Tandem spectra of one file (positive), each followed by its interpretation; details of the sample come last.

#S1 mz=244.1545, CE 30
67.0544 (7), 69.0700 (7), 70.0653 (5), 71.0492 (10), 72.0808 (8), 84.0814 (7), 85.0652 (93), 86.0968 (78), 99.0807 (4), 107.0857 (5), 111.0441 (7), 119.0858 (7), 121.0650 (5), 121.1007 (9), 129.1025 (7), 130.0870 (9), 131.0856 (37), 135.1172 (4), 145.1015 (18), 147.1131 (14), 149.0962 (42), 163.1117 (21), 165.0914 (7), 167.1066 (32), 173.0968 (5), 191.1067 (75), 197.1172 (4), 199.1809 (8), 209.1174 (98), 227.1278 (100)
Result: The ion is C12H22NO4+. Eluted at 387 s.
Peak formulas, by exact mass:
227.1278: C12H19O4+ loss of NH3
209.1174: C12H17O3+ loss of H2O + NH3
197.1172: C11H17O3+ loss of CH5NO
191.1067: C12H15O2+ loss of 2 H2O + NH3
173.0968: C12H13O+ loss of H9NO3
167.1066: C10H15O2+ loss of C2H7NO2
165.0914: C10H13O2+ loss of C2H9NO2
163.1117: C11H15O+ loss of CH7NO3
149.0962: C10H13O+ loss of C2H9NO3
145.1015: C11H13+ loss of CH9NO4
135.1172: C10H15+
131.0856: C10H11+
121.1007: C9H13+
121.0650: C8H9O+
119.0858: C9H11+
111.0441: C6H7O2+
107.0857: C8H11+
99.0807: C6H11O+
85.0652: C5H9O+
71.0492: C4H7O+
69.0700: C5H9+
67.0544: C5H7+

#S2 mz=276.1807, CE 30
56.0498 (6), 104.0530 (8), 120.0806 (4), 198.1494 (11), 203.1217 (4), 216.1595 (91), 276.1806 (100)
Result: C13H26NO5+; most likely C13H25NO5 as [M+H]+. No structure assigned. Eluted at 384 s.
Peak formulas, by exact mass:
276.1806: C13H26NO5+ precursor
216.1595: C11H22NO3+ loss of C2H4O2
198.1494: C11H20NO2+ loss of C2H6O3
120.0806: C8H10N+
56.0498: C3H6N+

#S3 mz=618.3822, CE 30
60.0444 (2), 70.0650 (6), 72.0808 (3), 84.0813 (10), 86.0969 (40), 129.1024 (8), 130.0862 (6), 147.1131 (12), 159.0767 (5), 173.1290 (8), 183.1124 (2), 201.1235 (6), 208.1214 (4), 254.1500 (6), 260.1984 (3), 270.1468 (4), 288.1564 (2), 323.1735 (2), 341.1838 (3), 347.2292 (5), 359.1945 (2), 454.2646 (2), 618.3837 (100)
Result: C27H52N7O9+; most likely C27H51N7O9 as [M+H]+. No structure assigned. Eluted at 389 s.
Peak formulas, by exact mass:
618.3837: C27H52N7O9+ precursor
347.2292: C15H31N4O5+
270.1468: C13H16N7+
254.1500: C12H20N3O3+
208.1214: C11H16N2O2+•
201.1235: C9H17N2O3+
183.1124: C9H15N2O2+
173.1290: C8H17N2O2+
159.0767: C6H11N2O3+
147.1131: C6H15N2O2+
130.0862: C6H12NO2+
129.1024: C6H13N2O+
86.0969: C5H12N+
84.0813: C5H10N+
72.0808: C4H10N+
70.0650: C4H8N+
60.0444: C2H6NO+

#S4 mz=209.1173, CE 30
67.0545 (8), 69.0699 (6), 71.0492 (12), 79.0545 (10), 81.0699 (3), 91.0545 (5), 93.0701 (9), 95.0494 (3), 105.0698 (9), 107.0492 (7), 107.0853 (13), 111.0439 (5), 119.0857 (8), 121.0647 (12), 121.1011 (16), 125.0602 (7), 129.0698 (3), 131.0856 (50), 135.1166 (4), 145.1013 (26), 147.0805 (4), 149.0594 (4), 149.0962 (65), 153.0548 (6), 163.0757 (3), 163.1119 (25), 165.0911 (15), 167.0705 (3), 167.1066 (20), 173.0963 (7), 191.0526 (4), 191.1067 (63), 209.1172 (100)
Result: The ion is C12H17O3+. Eluted at 387 s.
Peak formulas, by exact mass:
209.1172: C12H17O3+ precursor
191.1067: C12H15O2+ loss of H2O
173.0963: C12H13O+ loss of 2 H2O
167.1066: C10H15O2+ loss of C2H2O
167.0705: C9H11O3+ loss of C3H6
165.0911: C10H13O2+ loss of C2H4O
163.1119: C11H15O+ loss of CH2O2
163.0757: C10H11O2+ loss of C2H6O
153.0548: C8H9O3+ loss of C4H8
149.0962: C10H13O+ loss of C2H4O2
149.0594: C9H9O2+ loss of C3H8O
147.0805: C10H11O+ loss of C2H6O2
145.1013: C11H13+ loss of CH2O2 + H2O
135.1166: C10H15+ loss of C2H2O3
131.0856: C10H11+ loss of C2H6O3
129.0698: C10H9+ loss of C2H8O3
125.0602: C7H9O2+ loss of C5H8O
121.1011: C9H13+ loss of C3H4O3
121.0647: C8H9O+ loss of C4H8O2
119.0857: C9H11+ loss of C3H6O3
111.0439: C6H7O2+ loss of C6H10O
107.0853: C8H11+
107.0492: C7H7O+
105.0698: C8H9+
95.0494: C6H7O+
93.0701: C7H9+
91.0545: C7H7+
81.0699: C6H9+
79.0545: C6H7+
71.0492: C4H7O+
69.0699: C5H9+
67.0545: C5H7+

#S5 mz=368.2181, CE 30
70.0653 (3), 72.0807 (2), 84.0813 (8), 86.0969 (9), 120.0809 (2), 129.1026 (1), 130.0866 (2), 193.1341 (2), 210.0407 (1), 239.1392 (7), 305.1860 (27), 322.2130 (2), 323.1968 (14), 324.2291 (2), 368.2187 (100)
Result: Ion C18H30N3O5+; neutral C18H29N3O5, RDBE 6; structure open. Eluted at 384 s.
Peak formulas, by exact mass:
368.2187: C18H30N3O5+ precursor
324.2291: C17H30N3O3+ loss of CO2
323.1968: C17H27N2O4+ loss of CH3NO
322.2130: C17H28N3O3+ loss of CH2O2
305.1860: C17H25N2O3+ loss of CH5NO2
239.1392: C12H19N2O3+
210.0407: C9H8NO5+
193.1341: C11H17N2O+
130.0866: C6H12NO2+
129.1026: C6H13N2O+
120.0809: C8H10N+
86.0969: C5H12N+
84.0813: C5H10N+
72.0807: C4H10N+
70.0653: C4H8N+

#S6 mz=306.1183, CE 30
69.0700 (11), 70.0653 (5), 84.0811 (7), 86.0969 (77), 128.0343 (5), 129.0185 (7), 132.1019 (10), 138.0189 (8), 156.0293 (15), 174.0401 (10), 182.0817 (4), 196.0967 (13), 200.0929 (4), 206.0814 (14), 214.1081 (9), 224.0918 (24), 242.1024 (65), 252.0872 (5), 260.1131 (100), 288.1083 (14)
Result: The ion is C12H20NO8+. Eluted at 382 s.
Peak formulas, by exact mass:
288.1083: C12H18NO7+ loss of H2O
260.1131: C11H18NO6+ loss of CH2O2
252.0872: C12H14NO5+ loss of 3 H2O
242.1024: C11H16NO5+ loss of CH2O2 + H2O
224.0918: C11H14NO4+ loss of CH6O4
214.1081: C10H16NO4+ loss of C2H4O4
206.0814: C11H12NO3+
196.0967: C10H14NO3+
182.0817: C9H12NO3+
174.0401: C6H8NO5+
156.0293: C6H6NO4+
138.0189: C6H4NO3+
132.1019: C6H14NO2+
129.0185: C5H5O4+
128.0343: C5H6NO3+
86.0969: C5H12N+
84.0811: C5H10N+
70.0653: C4H8N+
69.0700: C5H9+

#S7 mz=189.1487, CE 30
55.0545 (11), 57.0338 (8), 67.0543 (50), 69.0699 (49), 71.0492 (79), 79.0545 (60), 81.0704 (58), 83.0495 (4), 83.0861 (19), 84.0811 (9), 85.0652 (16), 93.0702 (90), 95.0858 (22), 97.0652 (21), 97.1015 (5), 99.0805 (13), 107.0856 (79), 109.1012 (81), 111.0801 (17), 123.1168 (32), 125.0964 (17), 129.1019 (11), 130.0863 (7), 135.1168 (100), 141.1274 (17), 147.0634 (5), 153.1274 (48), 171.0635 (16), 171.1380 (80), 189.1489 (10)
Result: C10H20O3, [M+H]+: 10-Hydroxydecanoic acid or an isomer (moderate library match). O=C(O)CCCCCCCCCO The spectrum does not separate it from 3-Hydroxydecanoic acid (CCCCCCCC(O)CC(=O)O). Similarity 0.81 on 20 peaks. Eluted at 380 s.
Peak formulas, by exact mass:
189.1489: C10H21O3+ precursor
153.1274: C10H17O+ loss of 2 H2O
135.1168: C10H15+ loss of 3 H2O
111.0801: C7H11O+ loss of C3H10O2
109.1012: C8H13+ loss of C2H8O3
107.0856: C8H11+ loss of C2H10O3
99.0805: C6H11O+ loss of C4H10O2
97.0652: C6H9O+ loss of C4H12O2
95.0858: C7H11+ loss of C3H10O3
93.0702: C7H9+ loss of C3H12O3
85.0652: C5H9O+
83.0861: C6H11+
83.0495: C5H7O+
81.0704: C6H9+
79.0545: C6H7+
71.0492: C4H7O+
69.0699: C5H9+
67.0543: C5H7+
57.0338: C3H5O+
55.0545: C4H7+

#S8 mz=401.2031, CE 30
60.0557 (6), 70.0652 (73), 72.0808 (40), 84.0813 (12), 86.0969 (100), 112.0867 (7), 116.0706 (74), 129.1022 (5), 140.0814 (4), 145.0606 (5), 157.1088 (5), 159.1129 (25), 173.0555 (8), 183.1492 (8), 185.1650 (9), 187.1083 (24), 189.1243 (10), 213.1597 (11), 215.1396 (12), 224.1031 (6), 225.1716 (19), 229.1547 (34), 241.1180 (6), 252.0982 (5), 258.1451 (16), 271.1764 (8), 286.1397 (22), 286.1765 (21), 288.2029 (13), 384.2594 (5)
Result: C17H29N4O7+; most likely C17H28N4O7 as [M+H]+. No structure assigned. Eluted at 385 s.
Peak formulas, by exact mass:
286.1765: C13H24N3O4+
286.1397: C12H20N3O5+
271.1764: C12H23N4O3+
258.1451: C11H20N3O4+
252.0982: C11H14N3O4+
241.1180: C11H17N2O4+
229.1547: C11H21N2O3+
225.1716: C11H21N4O+
224.1031: C10H14N3O3+
215.1396: C10H19N2O3+
213.1597: C11H21N2O2+
189.1243: C8H17N2O3+
187.1083: C8H15N2O3+
185.1650: C10H21N2O+
183.1492: C10H19N2O+
173.0555: C6H9N2O4+
159.1129: C7H15N2O2+
157.1088: C6H13N4O+
145.0606: C5H9N2O3+
140.0814: C6H10N3O+
129.1022: C6H13N2O+
116.0706: C5H10NO2+
112.0867: C5H10N3+
86.0969: C5H12N+
84.0813: C5H10N+
72.0808: C4H10N+
70.0652: C4H8N+

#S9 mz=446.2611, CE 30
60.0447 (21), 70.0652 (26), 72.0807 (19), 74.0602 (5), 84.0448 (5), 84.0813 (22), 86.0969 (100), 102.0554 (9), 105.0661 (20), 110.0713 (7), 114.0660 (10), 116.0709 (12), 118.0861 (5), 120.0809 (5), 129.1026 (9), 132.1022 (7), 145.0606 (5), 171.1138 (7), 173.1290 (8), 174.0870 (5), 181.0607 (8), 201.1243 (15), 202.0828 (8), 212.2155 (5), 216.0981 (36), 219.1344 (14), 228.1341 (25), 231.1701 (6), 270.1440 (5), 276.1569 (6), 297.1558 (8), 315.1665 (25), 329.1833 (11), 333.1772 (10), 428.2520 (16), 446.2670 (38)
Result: C19H36N5O7+; most likely C19H35N5O7 as [M+H]+. No structure assigned. Eluted at 385 s.
Peak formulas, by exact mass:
428.2520: C19H34N5O6+ loss of H2O
333.1772: C13H25N4O6+
329.1833: C16H27NO6+•
315.1665: C13H23N4O5+
297.1558: C13H21N4O4+
231.1701: C11H23N2O3+
228.1341: C10H18N3O3+
219.1344: C9H19N2O4+
216.0981: C8H14N3O4+
202.0828: C7H12N3O4+
201.1243: C9H17N2O3+
181.0607: C8H9N2O3+
174.0870: C6H12N3O3+
173.1290: C8H17N2O2+
171.1138: C8H15N2O2+
145.0606: C5H9N2O3+
132.1022: C6H14NO2+
129.1026: C6H13N2O+
120.0809: C8H10N+
118.0861: C5H12NO2+
116.0709: C5H10NO2+
114.0660: C4H8N3O+
110.0713: C5H8N3+
105.0661: C3H9N2O2+
102.0554: C4H8NO2+
86.0969: C5H12N+
84.0813: C5H10N+
84.0448: C4H6NO+
74.0602: C3H8NO+
72.0807: C4H10N+
70.0652: C4H8N+
60.0447: C2H6NO+

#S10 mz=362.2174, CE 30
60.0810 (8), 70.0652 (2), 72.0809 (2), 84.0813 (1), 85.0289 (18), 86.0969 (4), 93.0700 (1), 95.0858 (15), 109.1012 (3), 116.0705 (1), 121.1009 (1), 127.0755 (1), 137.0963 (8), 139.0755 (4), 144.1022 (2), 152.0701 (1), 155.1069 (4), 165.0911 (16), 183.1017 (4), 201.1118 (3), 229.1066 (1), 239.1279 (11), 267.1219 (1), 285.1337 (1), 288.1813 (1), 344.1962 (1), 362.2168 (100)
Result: Lipid CAR 10:1;O3 (C17H31NO7, [M+H]+); chains and positions are not fixed. Eluted at 380 s.
Peak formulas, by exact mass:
362.2168: C17H32NO7+ precursor
288.1813: C14H26NO5+ loss of C3H6O2
285.1337: C14H21O6+ loss of C3H11NO
267.1219: C14H19O5+ loss of C3H13NO2
229.1066: C11H17O5+
201.1118: C10H17O4+
183.1017: C10H15O3+
165.0911: C10H13O2+
155.1069: C9H15O2+
152.0701: C8H10NO2+
144.1022: C7H14NO2+
139.0755: C8H11O2+
137.0963: C9H13O+
127.0755: C7H11O2+
121.1009: C9H13+
116.0705: C5H10NO2+
109.1012: C8H13+
95.0858: C7H11+
93.0700: C7H9+
86.0969: C5H12N+
85.0289: C4H5O2+
84.0813: C5H10N+
72.0809: C4H10N+
70.0652: C4H8N+
60.0810: C3H10N+

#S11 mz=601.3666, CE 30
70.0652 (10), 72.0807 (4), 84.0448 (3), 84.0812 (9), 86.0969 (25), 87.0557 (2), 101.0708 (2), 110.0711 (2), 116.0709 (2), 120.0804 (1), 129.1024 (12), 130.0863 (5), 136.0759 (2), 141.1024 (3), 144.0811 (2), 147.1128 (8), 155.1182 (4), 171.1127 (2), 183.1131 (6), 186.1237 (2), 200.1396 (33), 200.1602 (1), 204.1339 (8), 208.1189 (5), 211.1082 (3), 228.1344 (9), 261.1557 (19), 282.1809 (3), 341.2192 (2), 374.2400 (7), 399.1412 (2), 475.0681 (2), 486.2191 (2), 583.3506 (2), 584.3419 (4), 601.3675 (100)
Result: C26H49N8O8+; most likely C26H48N8O8 as [M+H]+. No structure assigned. Eluted at 383 s.
Peak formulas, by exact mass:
601.3675: C26H49N8O8+ precursor
584.3419: C26H46N7O8+ loss of NH3
374.2400: C16H32N5O5+
341.2192: C16H29N4O4+
282.1809: C14H24N3O3+
261.1557: C10H21N4O4+
228.1344: C10H18N3O3+
211.1082: C10H15N2O3+
204.1339: C8H18N3O3+
200.1396: C9H18N3O2+
186.1237: C8H16N3O2+
183.1131: C9H15N2O2+
171.1127: C8H15N2O2+
155.1182: C8H15N2O+
147.1128: C6H15N2O2+
144.0811: C10H10N+
141.1024: C7H13N2O+
136.0759: C8H10NO+
130.0863: C6H12NO2+
129.1024: C6H13N2O+
120.0804: C8H10N+
116.0709: C5H10NO2+
110.0711: C5H8N3+
101.0708: C4H9N2O+
87.0557: C3H7N2O+
86.0969: C5H12N+
84.0812: C5H10N+
84.0448: C4H6NO+
72.0807: C4H10N+
70.0652: C4H8N+

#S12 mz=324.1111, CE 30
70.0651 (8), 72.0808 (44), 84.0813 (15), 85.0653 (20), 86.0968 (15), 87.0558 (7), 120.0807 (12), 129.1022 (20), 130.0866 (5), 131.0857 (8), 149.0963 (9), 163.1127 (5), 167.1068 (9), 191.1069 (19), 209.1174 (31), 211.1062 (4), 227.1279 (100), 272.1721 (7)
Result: The ion is C12H22NO7S+. Eluted at 387 s.
Peak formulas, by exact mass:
227.1279: C12H19O4+ loss of H3NO3S
167.1068: C10H15O2+
163.1127: C11H15O+
149.0963: C10H13O+
131.0857: C10H11+
85.0653: C5H9O+

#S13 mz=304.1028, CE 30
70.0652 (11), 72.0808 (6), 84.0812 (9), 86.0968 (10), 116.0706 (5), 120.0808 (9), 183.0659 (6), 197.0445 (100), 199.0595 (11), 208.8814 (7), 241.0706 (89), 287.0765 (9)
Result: The ion is C12H18NO8+. Eluted at 381 s.
Peak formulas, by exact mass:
287.0765: C12H15O8+ loss of NH3
241.0706: C11H13O6+ loss of CH5NO2
199.0595: C9H11O5+
197.0445: C9H9O5+
183.0659: C9H11O4+

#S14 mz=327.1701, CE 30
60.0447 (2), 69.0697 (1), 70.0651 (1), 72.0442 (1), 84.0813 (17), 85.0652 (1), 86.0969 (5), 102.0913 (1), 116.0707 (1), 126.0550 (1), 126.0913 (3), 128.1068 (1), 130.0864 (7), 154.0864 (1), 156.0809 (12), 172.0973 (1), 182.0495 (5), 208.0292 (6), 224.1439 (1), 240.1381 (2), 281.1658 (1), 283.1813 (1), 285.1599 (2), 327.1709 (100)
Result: Best ion formula, uncertain: C19H23N2O3+. Eluted at 390 s.
Peak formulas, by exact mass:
327.1709: C19H23N2O3+ precursor
285.1599: C17H21N2O2+ loss of C2H2O
283.1813: C18H23N2O+ loss of CO2
281.1658: C18H21N2O+ loss of CH2O2
240.1381: C16H18NO+ loss of C3H5NO2
224.1439: C16H18N+
172.0973: C8H14NO3+
156.0809: C11H10N+
154.0864: C8H12NO2+
130.0864: C6H12NO2+
128.1068: C7H14NO+
126.0913: C7H12NO+
126.0550: C6H8NO2+
116.0707: C5H10NO2+
102.0913: C5H12NO+
86.0969: C5H12N+
85.0652: C5H9O+
84.0813: C5H10N+
72.0442: C3H6NO+
70.0651: C4H8N+
69.0697: C5H9+
60.0447: C2H6NO+

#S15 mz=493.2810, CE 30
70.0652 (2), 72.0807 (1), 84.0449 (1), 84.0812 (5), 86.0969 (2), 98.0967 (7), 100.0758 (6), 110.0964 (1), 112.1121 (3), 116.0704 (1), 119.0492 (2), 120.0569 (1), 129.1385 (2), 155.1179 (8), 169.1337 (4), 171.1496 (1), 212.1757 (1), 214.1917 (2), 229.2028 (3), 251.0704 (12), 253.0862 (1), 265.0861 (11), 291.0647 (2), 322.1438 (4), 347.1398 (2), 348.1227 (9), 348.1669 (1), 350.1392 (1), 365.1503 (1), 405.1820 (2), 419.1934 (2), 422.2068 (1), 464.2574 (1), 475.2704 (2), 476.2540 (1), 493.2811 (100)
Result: C28H37N4O4+; most likely C28H36N4O4 as [M+H]+. No structure assigned. Eluted at 389 s.
Peak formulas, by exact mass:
493.2811: C28H37N4O4+ precursor
476.2540: C28H34N3O4+ loss of NH3
475.2704: C28H35N4O3+ loss of H2O
422.2068: C24H28N3O4+ loss of C4H9N
405.1820: C24H25N2O4+ loss of C4H12N2
365.1503: C21H21N2O4+
350.1392: C21H20NO4+
348.1227: C21H18NO4+
347.1398: C21H19N2O3+
322.1438: C20H20NO3+
291.0647: C18H11O4+
265.0861: C17H13O3+
253.0862: C16H13O3+
251.0704: C16H11O3+
229.2028: C11H25N4O+
214.1917: C11H24N3O+
212.1757: C11H22N3O+
171.1496: C9H19N2O+
169.1337: C9H17N2O+
155.1179: C8H15N2O+
129.1385: C7H17N2+
119.0492: C8H7O+
116.0704: C5H10NO2+
112.1121: C7H14N+
110.0964: C7H12N+
100.0758: C5H10NO+
98.0967: C6H12N+
86.0969: C5H12N+
84.0812: C5H10N+
84.0449: C4H6NO+
72.0807: C4H10N+
70.0652: C4H8N+
Candidates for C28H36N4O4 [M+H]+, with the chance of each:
O=C1C2c3cc(ccc3OC2c2ccc(O)cc2)C2CC(O)=NCCCN1CCCCNCCCN2: 0.28
O=C1CC2NCCCNCCCCN(CCCN1)C(=O)C=Cc1ccc(O)c(c1)Oc1ccc2cc1: 0.17
O=C1CC2NCCCCNCCCN(CCCN1)C(=O)C1c3cc2ccc3OC1c1ccc(O)cc1: 0.05
O=C1CC2NCCCNCCCCN(CCCN1)C(=O)C1c3c(cccc32)OC1c1ccc(O)cc1: 0.04
not listed: 0.46

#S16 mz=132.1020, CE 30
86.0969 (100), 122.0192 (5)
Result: The ion is C6H14NO2+. Class: Carboxylic acids and derivatives. Possibly formed in the source. Eluted at 388 s.
Peak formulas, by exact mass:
86.0969: C5H12N+ loss of CH2O2

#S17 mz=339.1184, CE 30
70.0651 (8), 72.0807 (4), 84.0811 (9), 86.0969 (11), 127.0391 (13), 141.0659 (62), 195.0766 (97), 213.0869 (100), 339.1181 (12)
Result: Best formula C15H18N2O7 as [M+H]+; not identified further. Eluted at 388 s.
Peak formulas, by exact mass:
339.1181: C15H19N2O7+ precursor
213.0869: C9H13N2O4+
195.0766: C9H11N2O3+
141.0659: C6H9N2O2+
127.0391: C6H7O3+
86.0969: C5H12N+
84.0811: C5H10N+
72.0807: C4H10N+
70.0651: C4H8N+

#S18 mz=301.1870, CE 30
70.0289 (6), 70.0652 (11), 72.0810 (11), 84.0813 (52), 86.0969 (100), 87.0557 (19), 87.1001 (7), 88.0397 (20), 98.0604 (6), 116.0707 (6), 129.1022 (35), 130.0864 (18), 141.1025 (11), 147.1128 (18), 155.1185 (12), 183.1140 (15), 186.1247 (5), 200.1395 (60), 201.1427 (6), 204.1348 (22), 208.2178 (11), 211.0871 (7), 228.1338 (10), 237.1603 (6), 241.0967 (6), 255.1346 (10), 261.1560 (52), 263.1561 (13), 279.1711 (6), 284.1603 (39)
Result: The ion is C13H25N4O4+. Eluted at 383 s.
Peak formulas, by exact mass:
284.1603: C13H22N3O4+ loss of NH3
261.1560: C10H21N4O4+ loss of C3H4
255.1346: C12H19N2O4+ loss of CH6N2
228.1338: C10H18N3O3+ loss of C3H7NO
204.1348: C8H18N3O3+ loss of C5H7NO
200.1395: C9H18N3O2+
186.1247: C8H16N3O2+
155.1185: C8H15N2O+
147.1128: C6H15N2O2+
141.1025: C7H13N2O+
130.0864: C6H12NO2+
129.1022: C6H13N2O+
116.0707: C5H10NO2+
98.0604: C5H8NO+
88.0397: C3H6NO2+
87.0557: C3H7N2O+
86.0969: C5H12N+
84.0813: C5H10N+
72.0810: C4H10N+
70.0652: C4H8N+
70.0289: C3H4NO+

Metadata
Mass spectrometer: Thermo Q Exactive Orbitrap
Study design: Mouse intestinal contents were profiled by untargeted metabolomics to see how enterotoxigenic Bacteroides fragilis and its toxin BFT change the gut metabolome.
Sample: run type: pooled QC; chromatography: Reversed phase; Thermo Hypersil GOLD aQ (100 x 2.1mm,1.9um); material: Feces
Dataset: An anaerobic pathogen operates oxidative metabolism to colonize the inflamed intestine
